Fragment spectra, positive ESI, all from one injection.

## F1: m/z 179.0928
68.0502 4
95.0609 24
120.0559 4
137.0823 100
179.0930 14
Ion C8H11N4O+, likely [M+H]+ of C8H10N4O; structure open. Confidence 0.91. RT 7.1 min.
Fragment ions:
- m/z 68.0502 C4H6N+
- m/z 95.0609 C5H7N2+ (loss of C3H4N2O)
- m/z 120.0559 C6H6N3+ (loss of C2H5NO)
- m/z 137.0823 C6H9N4+ (loss of C2H2O)
- m/z 179.0930 C8H11N4O+ precursor

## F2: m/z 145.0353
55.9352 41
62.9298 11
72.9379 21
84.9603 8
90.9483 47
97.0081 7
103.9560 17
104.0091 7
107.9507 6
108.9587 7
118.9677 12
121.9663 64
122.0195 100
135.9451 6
Unassigned. RT 6.5 min.

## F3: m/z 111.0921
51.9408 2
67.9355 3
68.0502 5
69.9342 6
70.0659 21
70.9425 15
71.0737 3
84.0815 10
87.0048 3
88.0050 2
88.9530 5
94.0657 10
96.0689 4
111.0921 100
Ion formula C6H11N2+; adduct and structure open. Confidence 1.00. RT 6.4 min.
Fragment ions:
- m/z 68.0502 C4H6N+ (loss of C2H5N)
- m/z 70.0659 C4H8N+ (loss of C2H3N)
- m/z 84.0815 C5H10N+ (loss of HCN)
- m/z 94.0657 C6H8N+ (loss of NH3)
- m/z 111.0921 C6H11N2+ precursor

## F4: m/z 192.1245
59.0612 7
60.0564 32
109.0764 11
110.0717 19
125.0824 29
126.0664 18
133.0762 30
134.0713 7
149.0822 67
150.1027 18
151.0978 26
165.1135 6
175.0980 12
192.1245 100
Ion formula C9H14N5+; adduct and structure open. Confidence 0.98. RT 6.1 min.
Fragment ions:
- m/z 59.0612 C2H7N2+
- m/z 109.0764 C6H9N2+ (loss of C3H5N3)
- m/z 110.0717 C5H8N3+ (loss of C4H6N2)
- m/z 125.0824 C5H9N4+ (loss of C4H5N)
- m/z 133.0762 C8H9N2+ (loss of CH5N3)
- m/z 134.0713 C7H8N3+ (loss of C2H6N2)
- m/z 149.0822 C7H9N4+ (loss of C2H5N)
- m/z 150.1027 C8H12N3+ (loss of CH2N2)
- m/z 151.0978 C7H11N4+ (loss of C2H3N)
- m/z 165.1135 C8H13N4+ (loss of HCN)
- m/z 175.0980 C9H11N4+ (loss of NH3)
- m/z 192.1245 C9H14N5+ precursor

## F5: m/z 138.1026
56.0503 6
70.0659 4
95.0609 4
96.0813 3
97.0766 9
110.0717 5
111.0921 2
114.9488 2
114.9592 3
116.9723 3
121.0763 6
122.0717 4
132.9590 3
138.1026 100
Ion formula C7H12N3+; adduct and structure open. Confidence 0.97. RT 6.0 min.
Fragment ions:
- m/z 56.0503 C3H6N+ (loss of C4H6N2)
- m/z 70.0659 C4H8N+ (loss of C3H4N2)
- m/z 95.0609 C5H7N2+ (loss of C2H5N)
- m/z 96.0813 C6H10N+ (loss of CH2N2)
- m/z 97.0766 C5H9N2+ (loss of C2H3N)
- m/z 110.0717 C5H8N3+ (loss of C2H4)
- m/z 111.0921 C6H11N2+ (loss of HCN)
- m/z 121.0763 C7H9N2+ (loss of NH3)
- m/z 122.0717 C6H8N3+ (loss of CH4)
- m/z 138.1026 C7H12N3+ precursor

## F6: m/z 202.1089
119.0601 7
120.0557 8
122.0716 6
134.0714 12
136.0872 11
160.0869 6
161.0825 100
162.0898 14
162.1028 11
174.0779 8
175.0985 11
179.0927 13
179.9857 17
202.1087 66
Ion formula C10H12N5+; adduct and structure open. Confidence 0.98. RT 6.2 min.
Fragment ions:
- m/z 119.0601 C7H7N2+ (loss of C3H5N3)
- m/z 120.0557 C6H6N3+ (loss of C4H6N2)
- m/z 122.0716 C6H8N3+ (loss of C4H4N2)
- m/z 134.0714 C7H8N3+ (loss of C3H4N2)
- m/z 136.0872 C7H10N3+ (loss of C3H2N2)
- m/z 160.0869 C9H10N3+ (loss of CH2N2)
- m/z 161.0825 C8H9N4+ (loss of C2H3N)
- m/z 162.1028 C9H12N3+ (loss of CN2)
- m/z 174.0779 C8H8N5+ (loss of C2H4)
- m/z 175.0985 C9H11N4+ (loss of HCN)
- m/z 202.1087 C10H12N5+ precursor

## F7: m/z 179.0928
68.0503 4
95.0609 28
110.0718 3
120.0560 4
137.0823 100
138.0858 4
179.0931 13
Ion C8H11N4O+, likely [M+H]+ of C8H10N4O; structure open. Confidence 0.91. RT 9.3 min.
Fragment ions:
- m/z 68.0503 C4H6N+
- m/z 95.0609 C5H7N2+ (loss of C3H4N2O)
- m/z 137.0823 C6H9N4+ (loss of C2H2O)
- m/z 179.0931 C8H11N4O+ precursor

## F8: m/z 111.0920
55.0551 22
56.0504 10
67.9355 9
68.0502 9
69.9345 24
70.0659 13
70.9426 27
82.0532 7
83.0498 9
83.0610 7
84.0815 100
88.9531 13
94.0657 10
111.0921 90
Ion formula C6H11N2+; adduct and structure open. Confidence 1.00. RT 9.1 min.
Fragment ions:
- m/z 55.0551 C4H7+ (loss of C2H4N2)
- m/z 56.0504 C3H6N+ (loss of C3H5N)
- m/z 68.0502 C4H6N+ (loss of C2H5N)
- m/z 70.0659 C4H8N+ (loss of C2H3N)
- m/z 83.0610 C4H7N2+ (loss of C2H4)
- m/z 84.0815 C5H10N+ (loss of HCN)
- m/z 94.0657 C6H8N+ (loss of NH3)
- m/z 111.0921 C6H11N2+ precursor

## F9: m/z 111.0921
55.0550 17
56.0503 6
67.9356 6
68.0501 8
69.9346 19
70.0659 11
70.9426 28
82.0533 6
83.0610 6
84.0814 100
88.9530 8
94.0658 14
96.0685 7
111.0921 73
Ion formula C6H11N2+; adduct and structure open. Confidence 1.00. RT 9.6 min.
Fragment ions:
- m/z 55.0550 C4H7+ (loss of C2H4N2)
- m/z 56.0503 C3H6N+ (loss of C3H5N)
- m/z 68.0501 C4H6N+ (loss of C2H5N)
- m/z 70.0659 C4H8N+ (loss of C2H3N)
- m/z 83.0610 C4H7N2+ (loss of C2H4)
- m/z 84.0814 C5H10N+ (loss of HCN)
- m/z 94.0658 C6H8N+ (loss of NH3)
- m/z 111.0921 C6H11N2+ precursor

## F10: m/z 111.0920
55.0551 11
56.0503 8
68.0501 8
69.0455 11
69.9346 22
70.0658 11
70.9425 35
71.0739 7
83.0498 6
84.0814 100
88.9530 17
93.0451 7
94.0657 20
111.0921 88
Ion formula C6H11N2+; adduct and structure open. Confidence 1.00. RT 7.5 min.
Fragment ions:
- m/z 55.0551 C4H7+ (loss of C2H4N2)
- m/z 56.0503 C3H6N+ (loss of C3H5N)
- m/z 68.0501 C4H6N+ (loss of C2H5N)
- m/z 69.0455 C3H5N2+ (loss of C3H6)
- m/z 70.0658 C4H8N+ (loss of C2H3N)
- m/z 84.0814 C5H10N+ (loss of HCN)
- m/z 94.0657 C6H8N+ (loss of NH3)
- m/z 111.0921 C6H11N2+ precursor

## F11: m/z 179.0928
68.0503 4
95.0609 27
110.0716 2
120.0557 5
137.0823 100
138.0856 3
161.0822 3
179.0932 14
Ion C8H11N4O+, likely [M+H]+ of C8H10N4O; structure open. Confidence 0.91. RT 8.8 min.
Fragment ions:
- m/z 68.0503 C4H6N+
- m/z 95.0609 C5H7N2+ (loss of C3H4N2O)
- m/z 120.0557 C6H6N3+ (loss of C2H5NO)
- m/z 137.0823 C6H9N4+ (loss of C2H2O)
- m/z 179.0932 C8H11N4O+ precursor

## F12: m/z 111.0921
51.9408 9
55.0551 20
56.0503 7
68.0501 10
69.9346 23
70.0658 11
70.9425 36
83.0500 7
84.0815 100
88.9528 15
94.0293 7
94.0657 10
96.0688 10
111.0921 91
Ion formula C6H11N2+; adduct and structure open. Confidence 1.00. RT 8.1 min.
Fragment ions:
- m/z 55.0551 C4H7+ (loss of C2H4N2)
- m/z 56.0503 C3H6N+ (loss of C3H5N)
- m/z 68.0501 C4H6N+ (loss of C2H5N)
- m/z 70.0658 C4H8N+ (loss of C2H3N)
- m/z 84.0815 C5H10N+ (loss of HCN)
- m/z 94.0657 C6H8N+ (loss of NH3)
- m/z 111.0921 C6H11N2+ precursor

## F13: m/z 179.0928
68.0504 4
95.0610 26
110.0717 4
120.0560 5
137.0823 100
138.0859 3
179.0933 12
Ion C8H11N4O+, likely [M+H]+ of C8H10N4O; structure open. Confidence 0.91. RT 8.1 min.
Fragment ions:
- m/z 68.0504 C4H6N+
- m/z 95.0610 C5H7N2+ (loss of C3H4N2O)
- m/z 120.0560 C6H6N3+ (loss of C2H5NO)
- m/z 137.0823 C6H9N4+ (loss of C2H2O)
- m/z 179.0933 C8H11N4O+ precursor

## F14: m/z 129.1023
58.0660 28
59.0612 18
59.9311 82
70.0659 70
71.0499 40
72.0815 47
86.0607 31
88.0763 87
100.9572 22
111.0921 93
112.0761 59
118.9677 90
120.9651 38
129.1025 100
Ion formula C6H13N2O+; adduct and structure open. Confidence 1.00. RT 6.1 min.
Fragment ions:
- m/z 58.0660 C3H8N+ (loss of C3H5NO)
- m/z 59.0612 C2H7N2+ (loss of C4H6O)
- m/z 70.0659 C4H8N+ (loss of C2H5NO)
- m/z 71.0499 C4H7O+ (loss of C2H6N2)
- m/z 72.0815 C4H10N+ (loss of C2H3NO)
- m/z 86.0607 C4H8NO+ (loss of C2H5N)
- m/z 88.0763 C4H10NO+ (loss of C2H3N)
- m/z 111.0921 C6H11N2+ (loss of H2O)
- m/z 112.0761 C6H10NO+ (loss of NH3)
- m/z 129.1025 C6H13N2O+ precursor

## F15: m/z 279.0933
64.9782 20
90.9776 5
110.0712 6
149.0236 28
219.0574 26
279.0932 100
Unassigned. RT 6.1 min.

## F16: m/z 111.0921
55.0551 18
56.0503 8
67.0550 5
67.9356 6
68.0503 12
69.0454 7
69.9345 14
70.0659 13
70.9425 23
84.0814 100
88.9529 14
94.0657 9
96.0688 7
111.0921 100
Ion formula C6H11N2+; adduct and structure open. Confidence 1.00. RT 8.6 min.
Fragment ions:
- m/z 55.0551 C4H7+ (loss of C2H4N2)
- m/z 56.0503 C3H6N+ (loss of C3H5N)
- m/z 67.0550 C5H7+ (loss of CH4N2)
- m/z 68.0503 C4H6N+ (loss of C2H5N)
- m/z 69.0454 C3H5N2+ (loss of C3H6)
- m/z 70.0659 C4H8N+ (loss of C2H3N)
- m/z 84.0814 C5H10N+ (loss of HCN)
- m/z 94.0657 C6H8N+ (loss of NH3)
- m/z 111.0921 C6H11N2+ precursor

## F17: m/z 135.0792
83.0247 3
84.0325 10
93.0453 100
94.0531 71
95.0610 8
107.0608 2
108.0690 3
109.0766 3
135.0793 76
Not annotated. RT 6.0 min.

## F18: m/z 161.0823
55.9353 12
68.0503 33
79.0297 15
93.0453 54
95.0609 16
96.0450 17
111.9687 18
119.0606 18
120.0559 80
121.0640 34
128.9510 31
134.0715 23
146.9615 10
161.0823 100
Ion formula C8H9N4+; adduct and structure open. Confidence 1.00. RT 6.1 min.
Fragment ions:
- m/z 68.0503 C4H6N+ (loss of C4H3N3)
- m/z 79.0297 C4H3N2+ (loss of C4H6N2)
- m/z 93.0453 C5H5N2+ (loss of C3H4N2)
- m/z 95.0609 C5H7N2+ (loss of C3H2N2)
- m/z 119.0606 C7H7N2+ (loss of CH2N2)
- m/z 120.0559 C6H6N3+ (loss of C2H3N)
- m/z 134.0715 C7H8N3+ (loss of HCN)
- m/z 161.0823 C8H9N4+ precursor

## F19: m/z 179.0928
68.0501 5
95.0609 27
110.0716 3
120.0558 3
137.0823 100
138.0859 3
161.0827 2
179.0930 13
Ion C8H11N4O+, likely [M+H]+ of C8H10N4O; structure open. Confidence 0.91. RT 7.6 min.
Fragment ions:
- m/z 68.0501 C4H6N+
- m/z 95.0609 C5H7N2+ (loss of C3H4N2O)
- m/z 137.0823 C6H9N4+ (loss of C2H2O)
- m/z 179.0930 C8H11N4O+ precursor

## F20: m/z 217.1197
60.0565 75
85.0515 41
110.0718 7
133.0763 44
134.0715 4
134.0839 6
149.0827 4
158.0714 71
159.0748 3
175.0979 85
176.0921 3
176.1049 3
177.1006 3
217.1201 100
Ion C10H13N6+, likely [M+H]+ of C10H12N6; structure open. Confidence 0.98. RT 6.2 min.
Fragment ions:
- m/z 110.0718 C5H8N3+
- m/z 133.0763 C8H9N2+ (loss of C2H4N4)
- m/z 134.0715 C7H8N3+ (loss of C3H5N3)
- m/z 149.0827 C7H9N4+ (loss of C3H4N2)
- m/z 158.0714 C9H8N3+ (loss of CH5N3)
- m/z 175.0979 C9H11N4+ (loss of CH2N2)
- m/z 217.1201 C10H13N6+ precursor

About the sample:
Instrument: Q Exactive
Run type: blank
Dataset: samples run for paper
